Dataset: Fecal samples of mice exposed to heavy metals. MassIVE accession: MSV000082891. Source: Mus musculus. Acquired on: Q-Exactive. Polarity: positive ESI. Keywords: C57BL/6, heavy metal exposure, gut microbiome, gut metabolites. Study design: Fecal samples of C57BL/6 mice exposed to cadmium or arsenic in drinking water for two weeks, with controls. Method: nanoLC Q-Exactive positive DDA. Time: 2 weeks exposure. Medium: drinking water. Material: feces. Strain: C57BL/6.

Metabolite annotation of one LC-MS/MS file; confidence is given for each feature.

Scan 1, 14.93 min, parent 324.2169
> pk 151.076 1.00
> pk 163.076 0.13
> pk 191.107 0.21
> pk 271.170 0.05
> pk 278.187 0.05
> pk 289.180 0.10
Likely formula C18H26O4 ([M+NH4]+, ion C18H30NO4+). (p = 0.99).
Peak assignments: 289.180: C18H25O3+ (H2O + NH3 lost); 271.170: C18H23O2+ (2 H2O + NH3 lost); 191.107: C12H15O2+; 163.076: C10H11O2+; 151.076: C9H11O2+
Ranked candidates for C18H26O4 [M+NH4]+: 5'-Carboxy-gamma-chromanol, Cc1c(O)cc2c(c1C)OC(C)(CCCC(C)C(=O)O)CC2, p=0.49; none of these, p=0.51

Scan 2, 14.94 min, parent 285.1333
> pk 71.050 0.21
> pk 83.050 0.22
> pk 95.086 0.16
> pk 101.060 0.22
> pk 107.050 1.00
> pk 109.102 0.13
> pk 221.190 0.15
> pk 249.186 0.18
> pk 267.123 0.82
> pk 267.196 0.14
Composition C14H21O6+; not identified further. (p = 1.00).
Peak assignments: 267.123: C14H19O5+ (H2O lost); 109.102: C8H13+; 107.050: C7H7O+; 101.060: C5H9O2+; 95.086: C7H11+; 83.050: C5H7O+; 71.050: C4H7O+

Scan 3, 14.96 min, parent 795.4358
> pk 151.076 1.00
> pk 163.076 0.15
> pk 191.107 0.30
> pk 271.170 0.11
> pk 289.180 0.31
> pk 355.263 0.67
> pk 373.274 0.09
Unassigned.

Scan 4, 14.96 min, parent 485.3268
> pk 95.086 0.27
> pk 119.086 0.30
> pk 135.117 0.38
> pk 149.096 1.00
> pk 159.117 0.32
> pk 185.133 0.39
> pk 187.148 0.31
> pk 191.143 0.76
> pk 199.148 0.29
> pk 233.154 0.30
Likely formula C30H44O5 ([M+H]+, ion C30H45O5+). Class: Prenol lipids. (p = 0.93).
Peak assignments: 233.154: C15H21O2+; 199.148: C15H19+; 191.143: C13H19O+; 187.148: C14H19+; 185.133: C14H17+; 159.117: C12H15+; 149.096: C10H13O+; 135.117: C10H15+; 119.086: C9H11+; 95.086: C7H11+

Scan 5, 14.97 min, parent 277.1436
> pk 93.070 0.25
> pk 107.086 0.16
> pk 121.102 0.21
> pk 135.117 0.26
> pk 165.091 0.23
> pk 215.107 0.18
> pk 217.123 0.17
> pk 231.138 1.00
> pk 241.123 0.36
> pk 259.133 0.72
Composition C16H21O4+; not identified further. (p = 0.99).
Peak assignments: 259.133: C16H19O3+ (H2O lost); 241.123: C16H17O2+ (2 H2O lost); 231.138: C15H19O2+ (CH2O2 lost); 217.123: C14H17O2+ (C2H4O2 lost); 215.107: C14H15O2+ (C2H6O2 lost); 165.091: C10H13O2+; 135.117: C10H15+; 121.102: C9H13+; 107.086: C8H11+; 93.070: C7H9+

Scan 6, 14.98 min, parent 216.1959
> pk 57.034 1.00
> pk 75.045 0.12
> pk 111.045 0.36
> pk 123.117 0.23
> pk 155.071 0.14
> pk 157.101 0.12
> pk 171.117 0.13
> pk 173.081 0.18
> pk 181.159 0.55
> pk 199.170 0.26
Likely formula C12H22O2 ([M+NH4]+, ion C12H26NO2+). (p = 0.99).
Peak assignments: 199.170: C12H23O2+ (NH3 lost); 181.159: C12H21O+ (H2O + NH3 lost); 123.117: C9H15+ (C3H11NO2 lost); 75.045: C3H7O2+; 57.034: C3H5O+

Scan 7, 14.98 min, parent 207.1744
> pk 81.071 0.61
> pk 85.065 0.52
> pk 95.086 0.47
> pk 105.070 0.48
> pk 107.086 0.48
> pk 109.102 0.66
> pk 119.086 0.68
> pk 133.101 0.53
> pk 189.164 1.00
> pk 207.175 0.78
Composition C14H23O+; not identified further. (p = 1.00).
Peak assignments: 207.175: precursor; 189.164: C14H21+ (H2O lost); 133.101: C10H13+ (C4H10O lost); 119.086: C9H11+ (C5H12O lost); 109.102: C8H13+ (C6H10O lost); 107.086: C8H11+; 105.070: C8H9+; 95.086: C7H11+; 85.065: C5H9O+; 81.071: C6H9+

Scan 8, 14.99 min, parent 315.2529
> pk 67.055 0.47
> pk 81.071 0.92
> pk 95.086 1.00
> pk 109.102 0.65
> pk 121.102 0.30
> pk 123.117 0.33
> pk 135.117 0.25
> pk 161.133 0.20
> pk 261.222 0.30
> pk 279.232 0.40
Likely formula C18H34O4 ([M+H]+, ion C18H35O4+). (p = 0.81).
Peak assignments: 279.232: C18H31O2+ (2 H2O lost); 261.222: C18H29O+ (3 H2O lost); 161.133: C12H17+; 135.117: C10H15+; 123.117: C9H15+; 121.102: C9H13+; 109.102: C8H13+; 95.086: C7H11+; 81.071: C6H9+; 67.055: C5H7+
Ranked candidates for C18H34O4 [M+H]+: 18-hydroxy-(9,10)-epoxy-octadecanoate, O=C(O)CCCCCCCC1OC1CCCCCCCCO, p=0.10; none of these, p=0.90

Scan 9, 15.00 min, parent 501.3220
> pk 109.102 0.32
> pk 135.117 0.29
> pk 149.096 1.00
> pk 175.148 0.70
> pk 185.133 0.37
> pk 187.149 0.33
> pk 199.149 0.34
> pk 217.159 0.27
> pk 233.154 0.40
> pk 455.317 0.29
Composition C30H45O6+; not identified further. (p = 1.00).
Peak assignments: 455.317: C29H43O4+ (CH2O2 lost); 233.154: C15H21O2+; 217.159: C15H21O+; 199.149: C15H19+; 187.149: C14H19+; 185.133: C14H17+; 175.148: C13H19+; 149.096: C10H13O+; 135.117: C10H15+; 109.102: C8H13+

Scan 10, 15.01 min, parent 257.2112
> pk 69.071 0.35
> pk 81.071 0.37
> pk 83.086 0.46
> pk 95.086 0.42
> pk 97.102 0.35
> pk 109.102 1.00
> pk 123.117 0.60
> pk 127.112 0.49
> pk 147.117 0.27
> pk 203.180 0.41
Likely formula C15H28O3 ([M+H]+, ion C15H29O3+). (p = 0.82).
Peak assignments: 203.180: C15H23+ (3 H2O lost); 127.112: C8H15O+; 123.117: C9H15+; 109.102: C8H13+; 97.102: C7H13+; 95.086: C7H11+; 83.086: C6H11+; 81.071: C6H9+; 69.071: C5H9+

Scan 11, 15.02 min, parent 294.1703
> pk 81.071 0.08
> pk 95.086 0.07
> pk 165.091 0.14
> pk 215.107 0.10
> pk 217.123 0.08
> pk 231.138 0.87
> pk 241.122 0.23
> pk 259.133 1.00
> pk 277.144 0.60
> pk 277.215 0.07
Likely formula C16H20O4 ([M+NH4]+, ion C16H24NO4+). (p = 0.98).
Peak assignments: 277.144: C16H21O4+ (NH3 lost); 259.133: C16H19O3+ (H2O + NH3 lost); 241.122: C16H17O2+ (2 H2O + NH3 lost); 231.138: C15H19O2+ (CH5NO2 lost); 217.123: C14H17O2+ (C2H7NO2 lost); 215.107: C14H15O2+ (C2H9NO2 lost); 165.091: C10H13O2+; 95.086: C7H11+; 81.071: C6H9+
Ranked candidates for C16H20O4 [M+NH4]+: CC1=C(C)C(=O)C(CCC2(C)CCC(=O)O2)=C(C)C1=O, p=0.26; none of these, p=0.74

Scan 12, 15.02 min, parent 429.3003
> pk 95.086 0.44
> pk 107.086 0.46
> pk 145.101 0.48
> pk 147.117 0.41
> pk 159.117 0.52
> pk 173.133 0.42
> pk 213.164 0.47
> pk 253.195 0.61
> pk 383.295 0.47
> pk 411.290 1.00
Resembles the [M+H-2H2O]+ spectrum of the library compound (CC(CCCC(CO)C(=O)O)C1CCC2C3C(O)CC4CC(O)CCC4(C)C3CC(O)C12C, m/z 431.3156); the precursor differs by -H2. That gives C27H41O4+. Treat the relationship as a lead only.
Peak assignments: 411.290: C27H39O3+ (H2O lost); 253.195: C19H25+; 213.164: C16H21+; 173.133: C13H17+; 159.117: C12H15+; 147.117: C11H15+; 145.101: C11H13+; 107.086: C8H11+; 95.086: C7H11+
